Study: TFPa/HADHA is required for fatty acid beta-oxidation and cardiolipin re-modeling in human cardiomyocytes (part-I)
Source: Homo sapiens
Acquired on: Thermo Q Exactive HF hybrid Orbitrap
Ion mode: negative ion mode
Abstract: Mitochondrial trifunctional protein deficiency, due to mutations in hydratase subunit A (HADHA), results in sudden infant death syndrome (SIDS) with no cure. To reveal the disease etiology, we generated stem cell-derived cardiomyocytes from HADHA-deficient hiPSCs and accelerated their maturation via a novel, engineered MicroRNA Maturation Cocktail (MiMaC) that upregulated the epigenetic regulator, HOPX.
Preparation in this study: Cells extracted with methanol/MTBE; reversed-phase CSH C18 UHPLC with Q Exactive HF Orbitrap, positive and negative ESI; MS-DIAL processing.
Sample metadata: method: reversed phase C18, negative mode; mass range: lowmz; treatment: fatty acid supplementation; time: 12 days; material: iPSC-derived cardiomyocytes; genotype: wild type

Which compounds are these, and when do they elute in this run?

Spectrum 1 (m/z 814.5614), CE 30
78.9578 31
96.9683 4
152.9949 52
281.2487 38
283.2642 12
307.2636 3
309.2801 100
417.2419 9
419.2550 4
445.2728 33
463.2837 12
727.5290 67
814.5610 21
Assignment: [M-H]- of PS 18:1_20:1, C44H82NO10P (rule-based lipid annotation). Retention time: 5.10 min.
Fragment ions: m/z 814.5610 C44H81NO10P- (precursor); m/z 727.5290 C41H76O8P- (loss of C3H5NO2); m/z 463.2837 C23H44O7P-; m/z 445.2728 C23H42O6P-; m/z 417.2419 C21H38O6P-; m/z 309.2801 C20H37O2-; m/z 283.2642 C18H35O2-; m/z 281.2487 C18H33O2-; m/z 152.9949 C3H6O5P-

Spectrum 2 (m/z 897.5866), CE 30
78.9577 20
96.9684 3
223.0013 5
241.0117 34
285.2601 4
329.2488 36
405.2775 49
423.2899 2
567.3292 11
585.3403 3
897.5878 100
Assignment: The ion is C49H86O12P-. Likely class: Glycerophospholipids. Retention time: 4.77 min.
Fragment ions: m/z 897.5878 C49H86O12P- (precursor); m/z 585.3403 C27H54O11P-; m/z 567.3292 C27H52O10P-; m/z 405.2775 C21H42O5P-; m/z 329.2488 C22H33O2-; m/z 241.0117 C6H10O8P-; m/z 223.0013 C6H8O7P-

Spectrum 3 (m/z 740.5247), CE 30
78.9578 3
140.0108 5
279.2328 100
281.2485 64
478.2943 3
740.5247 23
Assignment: Level 3: PE 18:1_18:2 | C41H76NO8P | [M-H]-. Retention time: 5.12 min.
Fragment ions: m/z 740.5247 C41H75NO8P- (precursor); m/z 281.2485 C18H33O2-; m/z 279.2328 C18H31O2-; m/z 140.0108 C2H7NO4P-

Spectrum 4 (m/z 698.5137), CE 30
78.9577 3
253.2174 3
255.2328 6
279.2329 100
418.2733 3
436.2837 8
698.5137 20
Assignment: Likely formula C39H74NO7P ([M-H]-, ion C39H73NO7P-). Likely class: Glycerophospholipids. Retention time: 5.36 min.
Fragment ions: m/z 698.5137 C39H73NO7P- (precursor); m/z 436.2837 C21H43NO6P-; m/z 279.2329 C18H31O2-; m/z 255.2328 C16H31O2-

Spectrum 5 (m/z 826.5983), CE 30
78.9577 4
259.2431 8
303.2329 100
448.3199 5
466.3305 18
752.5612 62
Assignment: Likely formula C44H82NO7P ([M+CH3COO]-, ion C46H85NO9P-). Likely class: Glycerophospholipids. Retention time: 5.19 min.
Fragment ions: m/z 752.5612 C43H79NO7P- (loss of C3H6O2); m/z 466.3305 C23H49NO6P-; m/z 448.3199 C23H47NO5P-; m/z 303.2329 C20H31O2-; m/z 259.2431 C19H31-

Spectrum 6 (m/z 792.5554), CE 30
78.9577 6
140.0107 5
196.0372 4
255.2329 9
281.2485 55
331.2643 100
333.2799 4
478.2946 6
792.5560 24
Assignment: Fragments are those of a phosphatidylethanolamine. Mass fits PE 18:1_22:4, C45H80NO8P, as [M-H]-. Retention time: 5.47 min.
Fragment ions: m/z 792.5560 C45H79NO8P- (precursor); m/z 478.2946 C23H45NO7P-; m/z 331.2643 C22H35O2-; m/z 281.2485 C18H33O2-; m/z 255.2329 C16H31O2-; m/z 196.0372 C5H11NO5P-

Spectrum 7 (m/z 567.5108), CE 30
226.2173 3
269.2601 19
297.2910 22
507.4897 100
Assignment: The ion is C34H67N2O4-. Likely class: Fatty Acyls. Retention time: 5.04 min.
Fragment ions: m/z 507.4897 C32H63N2O2- (loss of C2H4O2); m/z 297.2910 C18H37N2O-; m/z 269.2601 C16H33N2O-

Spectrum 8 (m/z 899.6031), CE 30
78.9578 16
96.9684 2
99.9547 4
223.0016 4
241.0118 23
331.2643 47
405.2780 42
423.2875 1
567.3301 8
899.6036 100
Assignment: Likely formula C49H89O12P ([M-H]-, ion C49H88O12P-). Likely class: Glycerophospholipids. Retention time: 5.14 min.
Fragment ions: m/z 899.6036 C49H88O12P- (precursor); m/z 567.3301 C27H52O10P-; m/z 405.2780 C21H42O5P-; m/z 331.2643 C22H35O2-; m/z 241.0118 C6H10O8P-; m/z 223.0016 C6H8O7P-

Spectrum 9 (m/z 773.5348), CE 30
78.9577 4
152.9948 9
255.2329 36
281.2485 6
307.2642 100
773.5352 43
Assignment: Head-group and chain ions give phosphatidylglycerol (or its isomer BMP): PG 16:0_20:2, C42H79O10P, [M-H]-. Chain lengths come from the fragments; sn-positions and double-bond positions are open. Retention time: 4.65 min.
Fragment ions: m/z 773.5352 C42H78O10P- (precursor); m/z 307.2642 C20H35O2-; m/z 281.2485 C18H33O2-; m/z 255.2329 C16H31O2-; m/z 152.9948 C3H6O5P-

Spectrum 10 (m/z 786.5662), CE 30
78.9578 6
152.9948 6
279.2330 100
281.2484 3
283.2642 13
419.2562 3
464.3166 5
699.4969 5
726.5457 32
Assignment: Lipid PC O-34:3 (C42H80NO7P, [M+HCOO]-); chains and positions are not fixed. Retention time: 5.19 min.
Fragment ions: m/z 726.5457 C41H77NO7P- (loss of C2H4O2); m/z 699.4969 C39H72O8P- (loss of C4H9NO); m/z 283.2642 C18H35O2-; m/z 279.2330 C18H31O2-; m/z 152.9948 C3H6O5P-

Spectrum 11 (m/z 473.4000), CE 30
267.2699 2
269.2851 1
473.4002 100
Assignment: The ion is C31H53O3-. Retention time: 5.36 min.
Fragment ions: m/z 473.4002 C31H53O3- (precursor); m/z 269.2851 C18H37O-; m/z 267.2699 C18H35O-

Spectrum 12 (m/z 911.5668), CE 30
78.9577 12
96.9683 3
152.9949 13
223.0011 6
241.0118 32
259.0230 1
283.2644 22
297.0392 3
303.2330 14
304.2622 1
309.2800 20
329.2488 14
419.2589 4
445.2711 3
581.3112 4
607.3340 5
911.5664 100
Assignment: phosphatidylinositol; PI 40:5; C49H85O13P; [M-H]-. Retention time: 4.53 min.
Fragment ions: m/z 911.5664 C49H84O13P- (precursor); m/z 581.3112 C27H50O11P-; m/z 445.2711 C23H42O6P-; m/z 419.2589 C28H35O3-; m/z 329.2488 C22H33O2-; m/z 309.2800 C20H37O2-; m/z 303.2330 C20H31O2-; m/z 283.2644 C18H35O2-; m/z 241.0118 C6H10O8P-; m/z 223.0011 C6H8O7P-; m/z 152.9949 C3H6O5P-

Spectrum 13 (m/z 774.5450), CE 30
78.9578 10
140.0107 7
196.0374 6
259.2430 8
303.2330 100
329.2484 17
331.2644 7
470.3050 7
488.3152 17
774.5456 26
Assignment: Likely formula C45H78NO7P ([M-H]-, ion C45H77NO7P-). Retention time: 5.41 min.
Fragment ions: m/z 774.5456 C45H77NO7P- (precursor); m/z 488.3152 C25H47NO6P-; m/z 470.3050 C25H45NO5P-; m/z 331.2644 C22H35O2-; m/z 329.2484 C22H33O2-; m/z 303.2330 C20H31O2-; m/z 259.2430 C19H31-; m/z 196.0374 C5H11NO5P-

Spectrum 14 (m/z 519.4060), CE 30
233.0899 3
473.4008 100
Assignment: The ion is C32H55O5-. Retention time: 5.33 min.
Fragment ions: m/z 473.4008 C31H53O3- (loss of CH2O2)

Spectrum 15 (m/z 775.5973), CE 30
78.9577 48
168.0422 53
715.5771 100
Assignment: Lipid SM 36:1;O2 (C41H83N2O6P, [M+HCOO]-); chains and positions are not fixed. Retention time: 5.24 min.
Fragment ions: m/z 715.5771 C40H80N2O6P- (loss of C2H4O2); m/z 168.0422 C4H11NO4P-

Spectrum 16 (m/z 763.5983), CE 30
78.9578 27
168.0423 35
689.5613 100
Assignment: The ion is C41H84N2O8P-. Likely class: Sphingolipids. Retention time: 4.86 min.
Fragment ions: m/z 689.5613 C38H78N2O6P- (loss of C3H6O2); m/z 168.0423 C4H11NO4P-

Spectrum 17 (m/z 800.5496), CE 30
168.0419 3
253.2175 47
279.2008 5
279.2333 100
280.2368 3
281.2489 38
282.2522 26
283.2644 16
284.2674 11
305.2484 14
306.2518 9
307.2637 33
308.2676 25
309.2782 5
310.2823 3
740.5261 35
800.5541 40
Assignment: Likely formula C42H78NO8P ([M+HCOO]-, ion C43H79NO10P-). Likely class: Glycerophospholipids. Retention time: 4.44 min.
Fragment ions: m/z 307.2637 C20H35O2-; m/z 305.2484 C20H33O2-; m/z 283.2644 C18H35O2-; m/z 281.2489 C18H33O2-; m/z 279.2333 C18H31O2-; m/z 253.2175 C16H29O2-

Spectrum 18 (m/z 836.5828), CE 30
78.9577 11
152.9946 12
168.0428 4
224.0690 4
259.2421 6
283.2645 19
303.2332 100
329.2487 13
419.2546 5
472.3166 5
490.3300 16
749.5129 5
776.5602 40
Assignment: The ion is C47H83NO9P-. Likely class: Glycerophospholipids. Retention time: 5.12 min.
Fragment ions: m/z 776.5602 C45H79NO7P- (loss of C2H4O2); m/z 749.5129 C43H74O8P- (loss of C4H9NO); m/z 490.3300 C25H49NO6P-; m/z 329.2487 C22H33O2-; m/z 303.2332 C20H31O2-; m/z 283.2645 C18H35O2-; m/z 259.2421 C19H31-; m/z 224.0690 C7H15NO5P-; m/z 168.0428 C4H11NO4P-

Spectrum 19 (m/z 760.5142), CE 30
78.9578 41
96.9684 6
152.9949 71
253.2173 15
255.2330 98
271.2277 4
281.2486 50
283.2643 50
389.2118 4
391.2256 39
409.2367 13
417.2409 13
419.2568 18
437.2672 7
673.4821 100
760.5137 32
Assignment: phosphatidylserine; PS 16:0_18:1; C40H76NO10P; [M-H]-. Retention time: 4.74 min.
Fragment ions: m/z 760.5137 C40H75NO10P- (precursor); m/z 673.4821 C37H70O8P- (loss of C3H5NO2); m/z 437.2672 C21H42O7P-; m/z 419.2568 C21H40O6P-; m/z 417.2409 C21H38O6P-; m/z 409.2367 C19H38O7P-; m/z 391.2256 C19H36O6P-; m/z 283.2643 C18H35O2-; m/z 281.2486 C18H33O2-; m/z 271.2277 C16H31O3-; m/z 255.2330 C16H31O2-; m/z 253.2173 C16H29O2-; m/z 152.9949 C3H6O5P-

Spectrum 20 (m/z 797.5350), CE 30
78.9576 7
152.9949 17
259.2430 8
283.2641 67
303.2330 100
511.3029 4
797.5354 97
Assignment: Fragments are those of a phosphatidylglycerol (or its isomer BMP). Mass fits PG 18:0_20:4, C44H79O10P, as [M-H]-. Retention time: 4.63 min.
Fragment ions: m/z 797.5354 C44H78O10P- (precursor); m/z 303.2330 C20H31O2-; m/z 283.2641 C18H35O2-; m/z 259.2430 C19H31-; m/z 152.9949 C3H6O5P-

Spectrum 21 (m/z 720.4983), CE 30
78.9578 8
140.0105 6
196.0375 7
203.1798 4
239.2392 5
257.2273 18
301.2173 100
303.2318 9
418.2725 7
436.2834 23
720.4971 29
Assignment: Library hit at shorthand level: PE O-36:6 | C41H72NO7P | [M-H]-. Belongs to ether phosphatidylethanolamine. Retention time: 4.85 min.
Fragment ions: m/z 720.4971 C41H71NO7P- (precursor); m/z 436.2834 C21H43NO6P-; m/z 418.2725 C21H41NO5P-; m/z 301.2173 C20H29O2-; m/z 257.2273 C19H29-

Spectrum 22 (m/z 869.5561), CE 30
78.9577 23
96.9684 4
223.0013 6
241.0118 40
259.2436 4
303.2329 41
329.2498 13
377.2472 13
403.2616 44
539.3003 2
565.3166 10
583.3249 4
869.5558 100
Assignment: The ion is C47H82O12P-. Likely class: Glycerophospholipids. Retention time: 4.27 min.
Fragment ions: m/z 869.5558 C47H82O12P- (precursor); m/z 583.3249 C27H52O11P-; m/z 539.3003 C25H48O10P-; m/z 403.2616 C21H40O5P-; m/z 377.2472 C19H38O5P-; m/z 303.2329 C20H31O2-; m/z 259.2436 C19H31-; m/z 241.0118 C6H10O8P-; m/z 223.0013 C6H8O7P-

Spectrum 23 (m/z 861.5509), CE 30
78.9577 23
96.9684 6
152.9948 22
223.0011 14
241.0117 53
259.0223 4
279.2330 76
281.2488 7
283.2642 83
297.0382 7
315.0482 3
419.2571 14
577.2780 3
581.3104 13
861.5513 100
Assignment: Fragments are those of a phosphatidylinositol. Mass fits PI 18:0_18:2, C45H83O13P, as [M-H]-. Chain lengths come from the fragments; sn-positions and double-bond positions are open. Retention time: 4.53 min.
Fragment ions: m/z 861.5513 C45H82O13P- (precursor); m/z 581.3104 C27H50O11P-; m/z 419.2571 C21H40O6P-; m/z 297.0382 C9H14O9P-; m/z 283.2642 C18H35O2-; m/z 281.2488 C18H33O2-; m/z 279.2330 C18H31O2-; m/z 259.0223 C6H12O9P-; m/z 241.0117 C6H10O8P-; m/z 223.0011 C6H8O7P-; m/z 152.9948 C3H6O5P-

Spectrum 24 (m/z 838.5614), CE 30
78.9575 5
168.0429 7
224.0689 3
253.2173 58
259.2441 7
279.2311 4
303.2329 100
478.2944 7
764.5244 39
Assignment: Level 3: PC 16:1_20:4 | C44H78NO8P | [M+CH3COO]-. Double-bond positions are not determined. Retention time: 4.36 min.
Fragment ions: m/z 764.5244 C43H75NO8P- (loss of C3H6O2); m/z 478.2944 C23H45NO7P-; m/z 303.2329 C20H31O2-; m/z 253.2173 C16H29O2-; m/z 168.0429 C4H11NO4P-

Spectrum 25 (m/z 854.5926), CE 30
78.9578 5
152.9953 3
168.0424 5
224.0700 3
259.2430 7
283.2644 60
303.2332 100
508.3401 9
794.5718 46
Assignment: [M+HCOO]- of PC 18:0_20:4, C46H84NO8P (rule-based lipid annotation). Retention time: 5.45 min.
Fragment ions: m/z 794.5718 C45H81NO8P- (loss of C2H4O2); m/z 508.3401 C25H51NO7P-; m/z 303.2332 C20H31O2-; m/z 283.2644 C18H35O2-; m/z 259.2430 C19H31-; m/z 168.0424 C4H11NO4P-

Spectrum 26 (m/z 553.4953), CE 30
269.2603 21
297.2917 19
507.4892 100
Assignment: The ion is C33H65N2O4-. Retention time: 5.06 min.
Fragment ions: m/z 507.4892 C32H63N2O2- (loss of CH2O2); m/z 297.2917 C18H37N2O-; m/z 269.2603 C16H33N2O-

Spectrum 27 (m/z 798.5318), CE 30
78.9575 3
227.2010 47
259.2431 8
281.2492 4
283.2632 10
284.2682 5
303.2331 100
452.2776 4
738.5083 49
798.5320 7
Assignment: Lipid: PC 14:0_20:4 (C42H76NO8P, [M+HCOO]-). Retention time: 4.30 min.
Fragment ions: m/z 798.5320 C43H77NO10P- (precursor); m/z 738.5083 C41H73NO8P- (loss of C2H4O2); m/z 303.2331 C20H31O2-; m/z 283.2632 C18H35O2-; m/z 281.2492 C18H33O2-; m/z 259.2431 C19H31-; m/z 227.2010 C14H27O2-

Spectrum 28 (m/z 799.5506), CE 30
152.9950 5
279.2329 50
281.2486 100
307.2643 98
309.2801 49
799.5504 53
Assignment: Level 3: PG 38:3 | C44H81O10P | [M-H]-. Retention time: 4.37 min.
Fragment ions: m/z 799.5504 C44H80O10P- (precursor); m/z 309.2801 C20H37O2-; m/z 307.2643 C20H35O2-; m/z 281.2486 C18H33O2-; m/z 279.2329 C18H31O2-; m/z 152.9950 C3H6O5P-
